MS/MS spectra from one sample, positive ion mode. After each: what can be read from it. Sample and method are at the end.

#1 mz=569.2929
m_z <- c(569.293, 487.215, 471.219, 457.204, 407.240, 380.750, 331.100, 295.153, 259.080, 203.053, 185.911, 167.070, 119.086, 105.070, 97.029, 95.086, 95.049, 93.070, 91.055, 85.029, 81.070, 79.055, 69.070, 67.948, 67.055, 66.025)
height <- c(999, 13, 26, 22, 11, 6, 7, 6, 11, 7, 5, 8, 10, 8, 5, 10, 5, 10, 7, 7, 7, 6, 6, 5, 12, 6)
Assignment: Likely formula C27H46O11 ([M+Na]+, ion C27H46NaO11+). Confidence 0.93. Energy setting: 27.5.
Fragment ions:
  m/z 67.055 C5H7+
  m/z 69.070 C5H9+
  m/z 79.055 C6H7+
  m/z 81.070 C6H9+
  m/z 85.029 C4H5O2+
  m/z 91.055 C7H7+
  m/z 93.070 C7H9+
  m/z 95.049 C6H7O+
  m/z 95.086 C7H11+
  m/z 97.029 C5H5O2+
  m/z 105.070 C8H9+
  m/z 119.086 C9H11+
  m/z 167.070 C9H11O3+
  m/z 203.053 C6H12NaO6+
  m/z 259.080 C11H15O7+
  m/z 295.153 C16H23O5+
  m/z 331.100 C12H20NaO9+
  m/z 407.240 C21H36NaO6+ (C6H10O5 lost)
  m/z 457.204 C20H34NaO10+ (C7H12O lost)
  m/z 471.219 C21H36NaO10+ (C6H10O lost)
  m/z 487.215 C21H36NaO11+ (C6H10 lost)
  m/z 569.293 precursor

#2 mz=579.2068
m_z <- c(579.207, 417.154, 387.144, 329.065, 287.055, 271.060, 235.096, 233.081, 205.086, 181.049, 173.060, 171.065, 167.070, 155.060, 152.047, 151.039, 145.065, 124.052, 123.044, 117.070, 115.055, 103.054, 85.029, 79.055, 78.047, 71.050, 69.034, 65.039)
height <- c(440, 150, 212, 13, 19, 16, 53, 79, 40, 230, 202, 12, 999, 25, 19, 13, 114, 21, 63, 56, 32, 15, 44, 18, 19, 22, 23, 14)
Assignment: Ion formula C28H35O13+; adduct and structure open. Class: Lignan glycosides. Confidence 1.00. Energy setting: 27.5.
Fragment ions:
  m/z 85.029 C4H5O2+
  m/z 117.070 C9H9+
  m/z 123.044 C7H7O2+
  m/z 145.065 C10H9O+
  m/z 167.070 C9H11O3+
  m/z 173.060 C11H9O2+
  m/z 181.049 C9H9O4+
  m/z 205.086 C12H13O3+
  m/z 233.081 C13H13O4+
  m/z 235.096 C13H15O4+
  m/z 387.144 C21H23O7+ (C7H12O6 lost)
  m/z 417.154 C22H25O8+ (C6H10O5 lost)
  m/z 579.207 precursor

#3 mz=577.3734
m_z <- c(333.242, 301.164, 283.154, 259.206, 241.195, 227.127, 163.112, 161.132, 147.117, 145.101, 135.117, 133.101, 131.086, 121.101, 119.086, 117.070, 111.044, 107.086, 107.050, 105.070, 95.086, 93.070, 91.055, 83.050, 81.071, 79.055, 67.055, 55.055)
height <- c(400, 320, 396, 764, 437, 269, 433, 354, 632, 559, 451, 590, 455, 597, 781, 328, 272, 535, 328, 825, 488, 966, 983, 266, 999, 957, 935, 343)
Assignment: Ion formula C33H53O8+; adduct and structure open. Confidence 0.99. Energy setting: 27.5.
Fragment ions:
  m/z 55.055 C4H7+
  m/z 67.055 C5H7+
  m/z 79.055 C6H7+
  m/z 81.071 C6H9+
  m/z 83.050 C5H7O+
  m/z 91.055 C7H7+
  m/z 93.070 C7H9+
  m/z 95.086 C7H11+
  m/z 105.070 C8H9+
  m/z 107.050 C7H7O+
  m/z 107.086 C8H11+
  m/z 111.044 C6H7O2+
  m/z 117.070 C9H9+
  m/z 119.086 C9H11+
  m/z 121.101 C9H13+
  m/z 131.086 C10H11+
  m/z 133.101 C10H13+
  m/z 135.117 C10H15+
  m/z 145.101 C11H13+
  m/z 147.117 C11H15+
  m/z 161.132 C12H17+
  m/z 163.112 C11H15O+
  m/z 227.127 C12H19O4+
  m/z 241.195 C18H25+
  m/z 259.206 C18H27O+
  m/z 283.154 C15H23O5+
  m/z 301.164 C15H25O6+
  m/z 333.242 C21H33O3+

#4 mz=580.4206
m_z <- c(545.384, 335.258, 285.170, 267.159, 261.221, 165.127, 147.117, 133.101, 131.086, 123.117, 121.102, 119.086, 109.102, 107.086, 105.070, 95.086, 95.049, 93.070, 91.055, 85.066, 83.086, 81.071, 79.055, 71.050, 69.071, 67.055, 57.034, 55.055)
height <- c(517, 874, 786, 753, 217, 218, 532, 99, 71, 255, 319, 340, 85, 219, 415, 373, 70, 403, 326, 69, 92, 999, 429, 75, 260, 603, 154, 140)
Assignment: Likely formula C33H54O7 ([M+NH4]+, ion C33H58NO7+). Confidence 0.99. Energy setting: 27.5.
Fragment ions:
  m/z 55.055 C4H7+
  m/z 57.034 C3H5O+
  m/z 67.055 C5H7+
  m/z 69.071 C5H9+
  m/z 71.050 C4H7O+
  m/z 79.055 C6H7+
  m/z 81.071 C6H9+
  m/z 83.086 C6H11+
  m/z 85.066 C5H9O+
  m/z 91.055 C7H7+
  m/z 93.070 C7H9+
  m/z 95.049 C6H7O+
  m/z 95.086 C7H11+
  m/z 105.070 C8H9+
  m/z 107.086 C8H11+
  m/z 109.102 C8H13+
  m/z 119.086 C9H11+
  m/z 121.102 C9H13+
  m/z 123.117 C9H15+
  m/z 131.086 C10H11+
  m/z 133.101 C10H13+
  m/z 147.117 C11H15+
  m/z 165.127 C11H17O+
  m/z 261.221 C18H29O+
  m/z 267.159 C15H23O4+
  m/z 285.170 C15H25O5+
  m/z 335.258 C21H35O3+
  m/z 545.384 C33H53O6+ (H2O + NH3 lost)

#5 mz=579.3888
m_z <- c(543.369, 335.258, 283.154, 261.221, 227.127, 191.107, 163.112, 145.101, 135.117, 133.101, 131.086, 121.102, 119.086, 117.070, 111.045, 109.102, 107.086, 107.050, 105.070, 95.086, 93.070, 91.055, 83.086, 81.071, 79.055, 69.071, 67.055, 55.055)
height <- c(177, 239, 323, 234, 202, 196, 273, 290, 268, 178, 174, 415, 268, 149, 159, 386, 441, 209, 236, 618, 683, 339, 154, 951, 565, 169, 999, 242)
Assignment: Ion formula C33H55O8+; adduct and structure open. Confidence 0.97. Energy setting: 27.5.
Fragment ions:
  m/z 55.055 C4H7+
  m/z 67.055 C5H7+
  m/z 69.071 C5H9+
  m/z 79.055 C6H7+
  m/z 81.071 C6H9+
  m/z 83.086 C6H11+
  m/z 91.055 C7H7+
  m/z 93.070 C7H9+
  m/z 95.086 C7H11+
  m/z 105.070 C8H9+
  m/z 107.050 C7H7O+
  m/z 107.086 C8H11+
  m/z 109.102 C8H13+
  m/z 111.045 C6H7O2+
  m/z 117.070 C9H9+
  m/z 119.086 C9H11+
  m/z 121.102 C9H13+
  m/z 131.086 C10H11+
  m/z 133.101 C10H13+
  m/z 135.117 C10H15+
  m/z 145.101 C11H13+
  m/z 163.112 C11H15O+
  m/z 191.107 C12H15O2+
  m/z 227.127 C12H19O4+
  m/z 261.221 C18H29O+
  m/z 283.154 C15H23O5+
  m/z 335.258 C21H35O3+
  m/z 543.369 C33H51O6+ (2 H2O lost)

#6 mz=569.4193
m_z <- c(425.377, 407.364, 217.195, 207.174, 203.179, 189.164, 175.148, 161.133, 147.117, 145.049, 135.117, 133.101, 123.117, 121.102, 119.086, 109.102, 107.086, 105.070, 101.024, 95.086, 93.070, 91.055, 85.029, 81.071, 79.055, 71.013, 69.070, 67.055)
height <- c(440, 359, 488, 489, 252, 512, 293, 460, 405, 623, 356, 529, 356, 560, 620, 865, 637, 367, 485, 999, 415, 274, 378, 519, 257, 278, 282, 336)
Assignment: Ion formula C36H57O5+; adduct and structure open. Class: Prenol lipids. Confidence 0.99. Energy setting: 27.5.
Fragment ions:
  m/z 67.055 C5H7+
  m/z 69.070 C5H9+
  m/z 71.013 C3H3O2+
  m/z 79.055 C6H7+
  m/z 81.071 C6H9+
  m/z 85.029 C4H5O2+
  m/z 91.055 C7H7+
  m/z 93.070 C7H9+
  m/z 95.086 C7H11+
  m/z 101.024 C4H5O3+
  m/z 105.070 C8H9+
  m/z 107.086 C8H11+
  m/z 109.102 C8H13+
  m/z 119.086 C9H11+
  m/z 121.102 C9H13+
  m/z 123.117 C9H15+
  m/z 133.101 C10H13+
  m/z 135.117 C10H15+
  m/z 145.049 C6H9O4+
  m/z 147.117 C11H15+
  m/z 161.133 C12H17+
  m/z 175.148 C13H19+
  m/z 189.164 C14H21+
  m/z 203.179 C15H23+
  m/z 207.174 C14H23O+
  m/z 217.195 C16H25+
  m/z 425.377 C30H49O+ (C6H8O4 lost)

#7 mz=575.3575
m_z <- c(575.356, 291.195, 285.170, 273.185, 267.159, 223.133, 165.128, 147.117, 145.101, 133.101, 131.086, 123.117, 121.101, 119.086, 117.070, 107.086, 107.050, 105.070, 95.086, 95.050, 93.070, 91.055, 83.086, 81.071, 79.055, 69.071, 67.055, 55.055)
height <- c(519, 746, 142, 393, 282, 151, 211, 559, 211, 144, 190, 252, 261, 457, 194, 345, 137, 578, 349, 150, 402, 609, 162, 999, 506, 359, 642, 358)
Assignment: Ion formula C33H51O8+; adduct and structure open. Confidence 0.93. Energy setting: 27.5.
Fragment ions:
  m/z 55.055 C4H7+
  m/z 67.055 C5H7+
  m/z 69.071 C5H9+
  m/z 79.055 C6H7+
  m/z 81.071 C6H9+
  m/z 83.086 C6H11+
  m/z 91.055 C7H7+
  m/z 93.070 C7H9+
  m/z 95.050 C6H7O+
  m/z 95.086 C7H11+
  m/z 105.070 C8H9+
  m/z 107.050 C7H7O+
  m/z 107.086 C8H11+
  m/z 117.070 C9H9+
  m/z 119.086 C9H11+
  m/z 121.101 C9H13+
  m/z 123.117 C9H15+
  m/z 131.086 C10H11+
  m/z 133.101 C10H13+
  m/z 145.101 C11H13+
  m/z 147.117 C11H15+
  m/z 165.128 C11H17O+
  m/z 223.133 C13H19O3+
  m/z 267.159 C15H23O4+
  m/z 273.185 C18H25O2+
  m/z 285.170 C15H25O5+
  m/z 291.195 C18H27O3+
  m/z 575.356 precursor

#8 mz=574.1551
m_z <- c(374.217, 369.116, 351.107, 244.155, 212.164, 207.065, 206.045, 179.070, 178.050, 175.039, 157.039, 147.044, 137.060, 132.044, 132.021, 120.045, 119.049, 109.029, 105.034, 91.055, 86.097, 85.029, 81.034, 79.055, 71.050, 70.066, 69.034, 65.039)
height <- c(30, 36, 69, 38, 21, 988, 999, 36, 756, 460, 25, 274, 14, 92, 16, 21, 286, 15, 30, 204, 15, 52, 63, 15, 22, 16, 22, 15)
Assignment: Tentative composition C27H28NO13+. Confidence 0.51. Energy setting: 27.5.
Fragment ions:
  m/z 81.034 C5H5O+
  m/z 85.029 C4H5O2+
  m/z 91.055 C7H7+
  m/z 119.049 C8H7O+
  m/z 132.044 C8H6NO+
  m/z 147.044 C9H7O2+
  m/z 175.039 C10H7O3+
  m/z 178.050 C9H8NO3+
  m/z 206.045 C10H8NO4+
  m/z 207.065 C11H11O4+
  m/z 351.107 C17H19O8+

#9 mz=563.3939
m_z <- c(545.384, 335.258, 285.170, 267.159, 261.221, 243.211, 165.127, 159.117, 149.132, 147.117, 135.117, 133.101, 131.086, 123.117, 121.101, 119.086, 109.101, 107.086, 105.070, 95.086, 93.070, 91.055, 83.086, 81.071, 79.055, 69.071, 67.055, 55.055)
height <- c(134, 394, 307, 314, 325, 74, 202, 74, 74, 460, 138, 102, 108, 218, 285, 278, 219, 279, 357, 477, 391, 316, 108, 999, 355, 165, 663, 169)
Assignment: Ion formula C33H55O7+; adduct and structure open. Confidence 0.98. Energy setting: 27.5.
Fragment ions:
  m/z 55.055 C4H7+
  m/z 67.055 C5H7+
  m/z 69.071 C5H9+
  m/z 79.055 C6H7+
  m/z 81.071 C6H9+
  m/z 83.086 C6H11+
  m/z 91.055 C7H7+
  m/z 93.070 C7H9+
  m/z 95.086 C7H11+
  m/z 105.070 C8H9+
  m/z 107.086 C8H11+
  m/z 109.101 C8H13+
  m/z 119.086 C9H11+
  m/z 121.101 C9H13+
  m/z 123.117 C9H15+
  m/z 131.086 C10H11+
  m/z 133.101 C10H13+
  m/z 135.117 C10H15+
  m/z 147.117 C11H15+
  m/z 149.132 C11H17+
  m/z 159.117 C12H15+
  m/z 165.127 C11H17O+
  m/z 243.211 C18H27+
  m/z 261.221 C18H29O+
  m/z 267.159 C15H23O4+
  m/z 285.170 C15H25O5+
  m/z 335.258 C21H35O3+
  m/z 545.384 C33H53O6+ (H2O lost)

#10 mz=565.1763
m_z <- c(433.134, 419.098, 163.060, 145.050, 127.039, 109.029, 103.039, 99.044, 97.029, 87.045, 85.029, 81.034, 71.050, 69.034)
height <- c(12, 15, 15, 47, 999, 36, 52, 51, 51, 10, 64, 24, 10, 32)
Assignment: Ion formula C23H33O16+; adduct and structure open. Confidence 1.00. Energy setting: 27.5.
Fragment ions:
  m/z 85.029 C4H5O2+
  m/z 97.029 C5H5O2+
  m/z 99.044 C5H7O2+
  m/z 103.039 C4H7O3+
  m/z 127.039 C6H7O3+
  m/z 145.050 C6H9O4+

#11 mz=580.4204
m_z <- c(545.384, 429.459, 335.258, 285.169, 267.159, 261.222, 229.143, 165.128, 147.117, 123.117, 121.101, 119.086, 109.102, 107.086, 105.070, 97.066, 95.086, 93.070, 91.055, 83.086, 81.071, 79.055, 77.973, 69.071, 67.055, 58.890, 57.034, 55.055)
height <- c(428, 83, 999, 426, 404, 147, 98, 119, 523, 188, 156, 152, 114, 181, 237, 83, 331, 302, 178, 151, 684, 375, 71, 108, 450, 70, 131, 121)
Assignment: Likely formula C33H54O7 ([M+NH4]+, ion C33H58NO7+). Confidence 0.95. Energy setting: 27.5.
Fragment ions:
  m/z 55.055 C4H7+
  m/z 57.034 C3H5O+
  m/z 67.055 C5H7+
  m/z 69.071 C5H9+
  m/z 79.055 C6H7+
  m/z 81.071 C6H9+
  m/z 83.086 C6H11+
  m/z 91.055 C7H7+
  m/z 93.070 C7H9+
  m/z 95.086 C7H11+
  m/z 97.066 C6H9O+
  m/z 105.070 C8H9+
  m/z 107.086 C8H11+
  m/z 109.102 C8H13+
  m/z 119.086 C9H11+
  m/z 121.101 C9H13+
  m/z 123.117 C9H15+
  m/z 147.117 C11H15+
  m/z 165.128 C11H17O+
  m/z 229.143 C12H21O4+
  m/z 261.222 C18H29O+
  m/z 267.159 C15H23O4+
  m/z 285.169 C15H25O5+
  m/z 335.258 C21H35O3+
  m/z 545.384 C33H53O6+ (H2O + NH3 lost)

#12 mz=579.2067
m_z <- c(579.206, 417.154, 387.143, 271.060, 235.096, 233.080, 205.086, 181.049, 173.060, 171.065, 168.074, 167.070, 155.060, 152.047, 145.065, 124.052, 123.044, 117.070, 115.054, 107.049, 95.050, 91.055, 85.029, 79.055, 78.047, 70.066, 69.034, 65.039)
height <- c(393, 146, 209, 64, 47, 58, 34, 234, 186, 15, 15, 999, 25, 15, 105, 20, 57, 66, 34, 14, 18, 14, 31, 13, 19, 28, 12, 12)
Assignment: Ion formula C28H35O13+; adduct and structure open. Class: Lignan glycosides. Confidence 1.00. Energy setting: 27.5.
Fragment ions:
  m/z 117.070 C9H9+
  m/z 123.044 C7H7O2+
  m/z 145.065 C10H9O+
  m/z 167.070 C9H11O3+
  m/z 173.060 C11H9O2+
  m/z 181.049 C9H9O4+
  m/z 233.080 C13H13O4+
  m/z 235.096 C13H15O4+
  m/z 271.060 C15H11O5+
  m/z 387.143 C21H23O7+ (C7H12O6 lost)
  m/z 417.154 C22H25O8+ (C6H10O5 lost)
  m/z 579.206 precursor

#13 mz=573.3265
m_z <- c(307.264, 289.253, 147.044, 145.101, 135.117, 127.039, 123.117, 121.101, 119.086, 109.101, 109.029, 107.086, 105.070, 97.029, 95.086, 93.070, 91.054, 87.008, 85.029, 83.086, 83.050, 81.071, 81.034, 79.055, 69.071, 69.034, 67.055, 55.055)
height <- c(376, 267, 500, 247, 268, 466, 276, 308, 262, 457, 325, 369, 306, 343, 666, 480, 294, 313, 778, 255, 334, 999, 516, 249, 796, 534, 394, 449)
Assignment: Ion formula C29H49O11+; adduct and structure open. Confidence 0.94. Energy setting: 27.5.
Fragment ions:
  m/z 55.055 C4H7+
  m/z 67.055 C5H7+
  m/z 69.034 C4H5O+
  m/z 69.071 C5H9+
  m/z 79.055 C6H7+
  m/z 81.034 C5H5O+
  m/z 81.071 C6H9+
  m/z 83.050 C5H7O+
  m/z 83.086 C6H11+
  m/z 85.029 C4H5O2+
  m/z 87.008 C3H3O3+
  m/z 91.054 C7H7+
  m/z 93.070 C7H9+
  m/z 95.086 C7H11+
  m/z 97.029 C5H5O2+
  m/z 105.070 C8H9+
  m/z 107.086 C8H11+
  m/z 109.029 C6H5O2+
  m/z 109.101 C8H13+
  m/z 119.086 C9H11+
  m/z 121.101 C9H13+
  m/z 123.117 C9H15+
  m/z 127.039 C6H7O3+
  m/z 135.117 C10H15+
  m/z 145.101 C11H13+
  m/z 147.044 C9H7O2+
  m/z 289.253 C20H33O+
  m/z 307.264 C20H35O2+

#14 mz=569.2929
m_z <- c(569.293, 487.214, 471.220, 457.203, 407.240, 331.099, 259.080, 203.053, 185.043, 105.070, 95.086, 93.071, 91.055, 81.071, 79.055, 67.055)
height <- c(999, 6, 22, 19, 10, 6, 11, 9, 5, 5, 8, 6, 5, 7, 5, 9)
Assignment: Likely formula C27H46O11 ([M+Na]+, ion C27H46NaO11+). Confidence 0.96. Energy setting: 27.5.
Fragment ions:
  m/z 67.055 C5H7+
  m/z 79.055 C6H7+
  m/z 81.071 C6H9+
  m/z 91.055 C7H7+
  m/z 93.071 C7H9+
  m/z 95.086 C7H11+
  m/z 105.070 C8H9+
  m/z 185.043 C6H10NaO5+
  m/z 203.053 C6H12NaO6+
  m/z 259.080 C9H16NaO7+
  m/z 407.240 C21H36NaO6+ (C6H10O5 lost)
  m/z 457.203 C20H34NaO10+ (C7H12O lost)
  m/z 471.220 C21H36NaO10+ (C6H10O lost)
  m/z 487.214 C21H36NaO11+ (C6H10 lost)
  m/z 569.293 precursor

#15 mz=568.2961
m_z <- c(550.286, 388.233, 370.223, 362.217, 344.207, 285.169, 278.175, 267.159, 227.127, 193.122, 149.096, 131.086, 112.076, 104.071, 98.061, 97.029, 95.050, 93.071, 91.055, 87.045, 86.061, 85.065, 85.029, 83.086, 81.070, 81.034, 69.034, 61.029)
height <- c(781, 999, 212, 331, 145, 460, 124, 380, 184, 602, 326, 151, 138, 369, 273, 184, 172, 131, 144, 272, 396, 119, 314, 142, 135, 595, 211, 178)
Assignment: Ion formula C25H46NO13+; adduct and structure open. Confidence 0.97. Energy setting: 27.5.
Fragment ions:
  m/z 61.029 C2H5O2+
  m/z 69.034 C4H5O+
  m/z 81.034 C5H5O+
  m/z 81.070 C6H9+
  m/z 83.086 C6H11+
  m/z 85.029 C4H5O2+
  m/z 85.065 C5H9O+
  m/z 86.061 C4H8NO+
  m/z 87.045 C4H7O2+
  m/z 91.055 C7H7+
  m/z 93.071 C7H9+
  m/z 95.050 C6H7O+
  m/z 97.029 C5H5O2+
  m/z 98.061 C5H8NO+
  m/z 104.071 C4H10NO2+
  m/z 112.076 C6H10NO+
  m/z 131.086 C10H11+
  m/z 149.096 C10H13O+
  m/z 193.122 C12H17O2+
  m/z 227.127 C12H19O4+
  m/z 267.159 C15H23O4+
  m/z 278.175 C16H24NO3+
  m/z 285.169 C15H25O5+
  m/z 344.207 C17H30NO6+
  m/z 362.217 C17H32NO7+
  m/z 370.223 C19H32NO6+ (C6H14O7 lost)
  m/z 388.233 C19H34NO7+ (C6H12O6 lost)
  m/z 550.286 C25H44NO12+ (H2O lost)

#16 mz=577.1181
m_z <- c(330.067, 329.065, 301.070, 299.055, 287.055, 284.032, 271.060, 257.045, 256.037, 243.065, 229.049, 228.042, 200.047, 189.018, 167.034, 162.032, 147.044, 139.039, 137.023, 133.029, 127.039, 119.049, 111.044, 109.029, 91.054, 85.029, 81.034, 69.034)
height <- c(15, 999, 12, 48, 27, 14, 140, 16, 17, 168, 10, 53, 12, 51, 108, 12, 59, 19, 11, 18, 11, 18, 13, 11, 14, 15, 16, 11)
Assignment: Likely formula C26H24O15 ([M+H]+, ion C26H25O15+). Confidence 0.74. Energy setting: 27.5.
Fragment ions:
  m/z 147.044 C9H7O2+
  m/z 167.034 C8H7O4+
  m/z 243.065 C14H11O4+
  m/z 271.060 C15H11O5+
  m/z 299.055 C16H11O6+
  m/z 329.065 C17H13O7+

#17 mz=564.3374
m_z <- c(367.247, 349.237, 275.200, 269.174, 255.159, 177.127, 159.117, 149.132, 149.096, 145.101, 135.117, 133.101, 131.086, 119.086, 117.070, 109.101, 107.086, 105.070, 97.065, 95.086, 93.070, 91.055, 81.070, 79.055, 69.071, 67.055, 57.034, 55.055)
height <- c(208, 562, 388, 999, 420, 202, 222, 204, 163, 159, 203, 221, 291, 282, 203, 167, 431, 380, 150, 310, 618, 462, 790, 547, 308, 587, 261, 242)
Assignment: Likely formula C27H46O11 ([M+NH4]+, ion C27H50NO11+). Confidence 0.95. Energy setting: 27.5.
Fragment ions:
  m/z 55.055 C4H7+
  m/z 57.034 C3H5O+
  m/z 67.055 C5H7+
  m/z 69.071 C5H9+
  m/z 79.055 C6H7+
  m/z 81.070 C6H9+
  m/z 91.055 C7H7+
  m/z 93.070 C7H9+
  m/z 95.086 C7H11+
  m/z 97.065 C6H9O+
  m/z 105.070 C8H9+
  m/z 107.086 C8H11+
  m/z 109.101 C8H13+
  m/z 117.070 C9H9+
  m/z 119.086 C9H11+
  m/z 131.086 C10H11+
  m/z 133.101 C10H13+
  m/z 135.117 C10H15+
  m/z 145.101 C11H13+
  m/z 149.096 C10H13O+
  m/z 149.132 C11H17+
  m/z 159.117 C12H15+
  m/z 177.127 C12H17O+
  m/z 255.159 C14H23O4+
  m/z 269.174 C15H25O4+
  m/z 275.200 C18H27O2+
  m/z 367.247 C21H35O5+ (C6H15NO6 lost)

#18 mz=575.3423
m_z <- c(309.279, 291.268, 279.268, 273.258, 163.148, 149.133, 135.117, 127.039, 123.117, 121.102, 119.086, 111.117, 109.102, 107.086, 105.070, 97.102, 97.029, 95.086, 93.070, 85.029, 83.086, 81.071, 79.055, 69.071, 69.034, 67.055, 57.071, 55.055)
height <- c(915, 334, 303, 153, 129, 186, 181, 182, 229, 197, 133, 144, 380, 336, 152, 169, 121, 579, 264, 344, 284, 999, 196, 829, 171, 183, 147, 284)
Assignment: Ion formula C29H51O11+; adduct and structure open. Class: Prenol lipids. Confidence 0.93. Energy setting: 27.5.
Fragment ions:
  m/z 55.055 C4H7+
  m/z 57.071 C4H9+
  m/z 67.055 C5H7+
  m/z 69.034 C4H5O+
  m/z 69.071 C5H9+
  m/z 79.055 C6H7+
  m/z 81.071 C6H9+
  m/z 83.086 C6H11+
  m/z 85.029 C4H5O2+
  m/z 93.070 C7H9+
  m/z 95.086 C7H11+
  m/z 97.029 C5H5O2+
  m/z 97.102 C7H13+
  m/z 105.070 C8H9+
  m/z 107.086 C8H11+
  m/z 109.102 C8H13+
  m/z 111.117 C8H15+
  m/z 119.086 C9H11+
  m/z 121.102 C9H13+
  m/z 123.117 C9H15+
  m/z 127.039 C6H7O3+
  m/z 135.117 C10H15+
  m/z 149.133 C11H17+
  m/z 163.148 C12H19+
  m/z 273.258 C20H33+
  m/z 279.268 C19H35O+
  m/z 291.268 C20H35O+
  m/z 309.279 C20H37O2+

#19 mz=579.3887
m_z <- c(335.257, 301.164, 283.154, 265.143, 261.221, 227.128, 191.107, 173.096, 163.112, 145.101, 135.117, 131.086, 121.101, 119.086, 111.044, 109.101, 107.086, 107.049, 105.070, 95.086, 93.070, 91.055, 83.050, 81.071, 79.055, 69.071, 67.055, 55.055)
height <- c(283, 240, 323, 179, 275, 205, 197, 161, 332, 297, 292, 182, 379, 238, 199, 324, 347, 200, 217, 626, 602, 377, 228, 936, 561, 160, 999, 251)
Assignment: Ion formula C33H55O8+; adduct and structure open. Confidence 0.97. Energy setting: 27.5.
Fragment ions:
  m/z 55.055 C4H7+
  m/z 67.055 C5H7+
  m/z 69.071 C5H9+
  m/z 79.055 C6H7+
  m/z 81.071 C6H9+
  m/z 83.050 C5H7O+
  m/z 91.055 C7H7+
  m/z 93.070 C7H9+
  m/z 95.086 C7H11+
  m/z 105.070 C8H9+
  m/z 107.049 C7H7O+
  m/z 107.086 C8H11+
  m/z 109.101 C8H13+
  m/z 111.044 C6H7O2+
  m/z 119.086 C9H11+
  m/z 121.101 C9H13+
  m/z 131.086 C10H11+
  m/z 135.117 C10H15+
  m/z 145.101 C11H13+
  m/z 163.112 C11H15O+
  m/z 173.096 C12H13O+
  m/z 191.107 C12H15O2+
  m/z 227.128 C12H19O4+
  m/z 261.221 C18H29O+
  m/z 265.143 C15H21O4+
  m/z 283.154 C15H23O5+
  m/z 301.164 C15H25O6+
  m/z 335.257 C21H35O3+

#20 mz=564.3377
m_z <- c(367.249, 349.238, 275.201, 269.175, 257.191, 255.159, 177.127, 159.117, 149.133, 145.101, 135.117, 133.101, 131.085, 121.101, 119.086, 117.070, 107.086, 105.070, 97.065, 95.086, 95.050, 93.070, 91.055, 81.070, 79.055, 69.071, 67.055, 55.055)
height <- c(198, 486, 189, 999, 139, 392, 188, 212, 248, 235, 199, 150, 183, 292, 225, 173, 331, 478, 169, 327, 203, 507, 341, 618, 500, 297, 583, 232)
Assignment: Likely formula C27H46O11 ([M+NH4]+, ion C27H50NO11+). Confidence 0.94. Energy setting: 27.5.
Fragment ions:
  m/z 55.055 C4H7+
  m/z 67.055 C5H7+
  m/z 69.071 C5H9+
  m/z 79.055 C6H7+
  m/z 81.070 C6H9+
  m/z 91.055 C7H7+
  m/z 93.070 C7H9+
  m/z 95.050 C6H7O+
  m/z 95.086 C7H11+
  m/z 97.065 C6H9O+
  m/z 105.070 C8H9+
  m/z 107.086 C8H11+
  m/z 117.070 C9H9+
  m/z 119.086 C9H11+
  m/z 121.101 C9H13+
  m/z 131.085 C10H11+
  m/z 133.101 C10H13+
  m/z 135.117 C10H15+
  m/z 145.101 C11H13+
  m/z 149.133 C11H17+
  m/z 159.117 C12H15+
  m/z 177.127 C12H17O+
  m/z 255.159 C14H23O4+
  m/z 257.191 C18H25O+
  m/z 269.175 C15H25O4+
  m/z 275.201 C18H27O2+
  m/z 367.249 C21H35O5+ (C6H15NO6 lost)

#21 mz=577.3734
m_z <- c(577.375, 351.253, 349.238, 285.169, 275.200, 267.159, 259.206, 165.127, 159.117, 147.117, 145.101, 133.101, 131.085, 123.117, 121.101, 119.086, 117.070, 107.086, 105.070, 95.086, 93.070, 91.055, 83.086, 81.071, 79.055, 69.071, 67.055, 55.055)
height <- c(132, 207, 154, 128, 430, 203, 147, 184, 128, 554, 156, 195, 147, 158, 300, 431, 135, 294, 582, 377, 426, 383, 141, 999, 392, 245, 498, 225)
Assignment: Ion formula C33H53O8+; adduct and structure open. Confidence 0.96. Energy setting: 27.5.
Fragment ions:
  m/z 55.055 C4H7+
  m/z 67.055 C5H7+
  m/z 69.071 C5H9+
  m/z 79.055 C6H7+
  m/z 81.071 C6H9+
  m/z 83.086 C6H11+
  m/z 91.055 C7H7+
  m/z 93.070 C7H9+
  m/z 95.086 C7H11+
  m/z 105.070 C8H9+
  m/z 107.086 C8H11+
  m/z 117.070 C9H9+
  m/z 119.086 C9H11+
  m/z 121.101 C9H13+
  m/z 123.117 C9H15+
  m/z 131.085 C10H11+
  m/z 133.101 C10H13+
  m/z 145.101 C11H13+
  m/z 147.117 C11H15+
  m/z 159.117 C12H15+
  m/z 165.127 C11H17O+
  m/z 259.206 C18H27O+
  m/z 267.159 C15H23O4+
  m/z 275.200 C18H27O2+
  m/z 349.238 C21H33O4+
  m/z 351.253 C21H35O4+
  m/z 577.375 precursor

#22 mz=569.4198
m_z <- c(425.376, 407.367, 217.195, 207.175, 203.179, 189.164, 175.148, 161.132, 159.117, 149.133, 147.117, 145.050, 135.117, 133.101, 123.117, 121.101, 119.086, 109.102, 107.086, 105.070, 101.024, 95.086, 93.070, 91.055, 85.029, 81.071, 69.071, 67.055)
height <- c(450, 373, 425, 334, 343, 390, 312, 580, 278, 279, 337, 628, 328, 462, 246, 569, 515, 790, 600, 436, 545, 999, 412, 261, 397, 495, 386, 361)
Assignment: Ion formula C36H57O5+; adduct and structure open. Class: Prenol lipids. Confidence 0.99. Energy setting: 27.5.
Fragment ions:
  m/z 67.055 C5H7+
  m/z 69.071 C5H9+
  m/z 81.071 C6H9+
  m/z 85.029 C4H5O2+
  m/z 91.055 C7H7+
  m/z 93.070 C7H9+
  m/z 95.086 C7H11+
  m/z 101.024 C4H5O3+
  m/z 105.070 C8H9+
  m/z 107.086 C8H11+
  m/z 109.102 C8H13+
  m/z 119.086 C9H11+
  m/z 121.101 C9H13+
  m/z 123.117 C9H15+
  m/z 133.101 C10H13+
  m/z 135.117 C10H15+
  m/z 145.050 C6H9O4+
  m/z 147.117 C11H15+
  m/z 149.133 C11H17+
  m/z 159.117 C12H15+
  m/z 161.132 C12H17+
  m/z 175.148 C13H19+
  m/z 189.164 C14H21+
  m/z 203.179 C15H23+
  m/z 207.175 C14H23O+
  m/z 217.195 C16H25+
  m/z 407.367 C30H47+ (C6H10O5 lost)

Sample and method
Source given for the study: Sesbania cannabina
MS platform: Q Exactive
Data set: Reference metabolome of Sesbania cannabina, several tissues, redundant spectra removed
